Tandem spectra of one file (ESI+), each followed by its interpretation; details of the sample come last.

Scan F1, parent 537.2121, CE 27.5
131.0493 26 C9H7O+
137.0598 100 C8H9O2+
161.0598 13 C10H9O2+
163.0755 16 C10H11O2+
309.1126 25 C19H17O4+
321.1133 15 C20H17O4+
323.1285 13 C20H19O4+
353.1385 21 C21H21O5+ (C9H12O4 lost)
459.1804 28 C28H27O6+ (C2H6O3 lost)
489.1900 14 C29H29O7+ (CH4O2 lost)
Result: The ion is C30H33O9+. Confidence 0.96.
Structure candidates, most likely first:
- 16% COc1cc(C(O)C(CO)Oc2ccc(C3Oc4c(OC)cc(C=CCO)cc4C3CO)cc2OC)ccc1O as [M+H-H2O]+
- 6% COc1cc(C2Oc3c(OC)cc(C4Oc5c(OC)cc(C=CCO)cc5C4CO)cc3C2CO)ccc1O as [M+H]+
- 78% something else

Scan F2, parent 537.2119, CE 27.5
103.0547 15 C8H7+
131.0493 27 C9H7O+
137.0598 100 C8H9O2+
163.0755 13 C10H11O2+
175.0757 15 C11H11O2+
309.1124 24 C19H17O4+
321.1124 13 C20H17O4+
353.1383 19 C21H21O5+ (C9H12O4 lost)
459.1802 23 C28H27O6+ (C2H6O3 lost)
489.1906 13 C29H29O7+ (CH4O2 lost)
Result: The ion is C30H33O9+. Confidence 0.96.
Structure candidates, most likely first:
- 16% COc1cc(C(O)C(CO)Oc2ccc(C3Oc4c(OC)cc(C=CCO)cc4C3CO)cc2OC)ccc1O as [M+H-H2O]+
- 6% COc1cc(C2Oc3c(OC)cc(C4Oc5c(OC)cc(C=CCO)cc5C4CO)cc3C2CO)ccc1O as [M+H]+
- 78% something else

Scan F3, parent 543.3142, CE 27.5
185.0423 2 C6H10NaO5+
345.2387 2
363.2502 8 C20H36NaO4+ (C6H12O6 lost)
381.2610 43 C20H38NaO5+ (C6H10O5 lost)
543.3140 100 precursor
Result: Likely formula C26H48O10 ([M+Na]+, ion C26H48NaO10+). Confidence 0.99.

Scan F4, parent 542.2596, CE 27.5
103.0546 6 C8H7+
131.0492 14 C9H7O+
137.0598 18 C8H9O2+
151.0753 5 C9H11O2+
163.0754 44 C10H11O2+
177.0910 100 C11H13O2+
195.1015 3
221.1172 28 C13H17O3+
Result: Likely formula C26H36O11 ([M+NH4]+, ion C26H40NO11+). Confidence 0.97.

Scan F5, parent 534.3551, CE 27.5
60.0816 6 C3H10N+
86.0970 28 C5H12N+
125.0000 19 C2H6O4P+
184.0733 100 C5H15NO4P+
534.3558 4 precursor
Result: Level 3: LPC 19:2 | C27H52NO7P | [M+H]+. The chain is known only by its carbons and double bonds.

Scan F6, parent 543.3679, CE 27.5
55.0551 16 C4H7+
67.0550 26 C5H7+
79.0549 22 C6H7+
81.0705 23 C6H9+
91.0547 17 C7H7+
93.0704 22 C7H9+
105.0702 15 C8H9+
107.0859 15 C8H11+
525.3569 17 C33H49O5+ (H2O lost)
543.3677 100 precursor
Result: The ion is C33H51O6+. Confidence 0.98.

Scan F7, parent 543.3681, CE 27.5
67.0551 36 C5H7+
79.0549 44 C6H7+
81.0706 41 C6H9+
93.0704 58 C7H9+
95.0860 43 C7H11+
107.0859 33 C8H11+
135.1169 42 C10H15+
163.1118 46 C11H15O+
227.1277 97 C12H19O4+
543.3683 100 precursor
Result: The ion is C33H51O6+. Confidence 0.94.

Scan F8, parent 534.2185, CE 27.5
69.0343 7 C4H5O+
85.0290 5 C4H5O2+
87.0446 4
97.0289 5 C5H5O2+
115.0393 6 C5H7O3+
133.0496 6 C5H9O4+
149.0234 100 C8H5O3+
205.0860 4 C12H13O3+
223.0965 31 C12H15O4+
Result: Likely formula C23H32O13 ([M+NH4]+, ion C23H36NO13+). Confidence 0.99.

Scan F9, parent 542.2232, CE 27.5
103.0545 6 C8H7+
120.0810 100 C8H10N+
140.0705 5 C7H10NO2+
166.0863 58 C9H12NO2+
Result: Tentative composition C25H36NO12+. Confidence 0.63.

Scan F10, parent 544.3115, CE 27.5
55.0551 32 C4H7+
79.0549 96 C6H7+
91.0548 36 C7H7+
93.0704 37 C7H9+
95.0496 28 C6H7O+
125.0962 19 C8H13O+
138.1277 67 C9H16N+
290.2113 71 C18H28NO2+
364.2480 100 C21H34NO4+ (C6H12O6 lost)
382.2586 29 C21H36NO5+ (C6H10O5 lost)
Result: The ion is C27H46NO10+. Confidence 0.98.

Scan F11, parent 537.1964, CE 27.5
85.0290 12 C4H5O2+
137.0597 76 C8H9O2+
151.0390 100 C8H7O3+
157.0648 13 C11H9O+
189.0910 16 C12H13O2+
203.0703 32 C12H11O3+
233.0807 15 C13H13O4+
339.1227 13 C20H19O5+ (C6H14O7 lost)
357.1332 31 C20H21O6+ (C6H12O6 lost)
375.1436 14 C20H23O7+ (C6H10O5 lost)
Result: The ion is C26H33O12+. Confidence 1.00.

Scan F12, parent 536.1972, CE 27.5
69.0342 60 C4H5O+
85.0290 100 C4H5O2+
87.0083 36 C3H3O3+
97.0289 58 C5H5O2+
105.0186 66 C3H5O4+
115.0393 30 C5H7O3+
127.0391 61 C6H7O3+
189.0394 30 C7H9O6+
229.0860 28 C14H13O3+
247.0963 25 C14H15O4+
Result: Formula C22H30O14 ([M+NH4]+), rings plus double bonds: 8. No structure assigned.

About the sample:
Organism listed for the study: Michelia maudiae
MS platform: Q Exactive
Study: Reference metabolome of Michelia maudiae, several tissues, redundant spectra removed
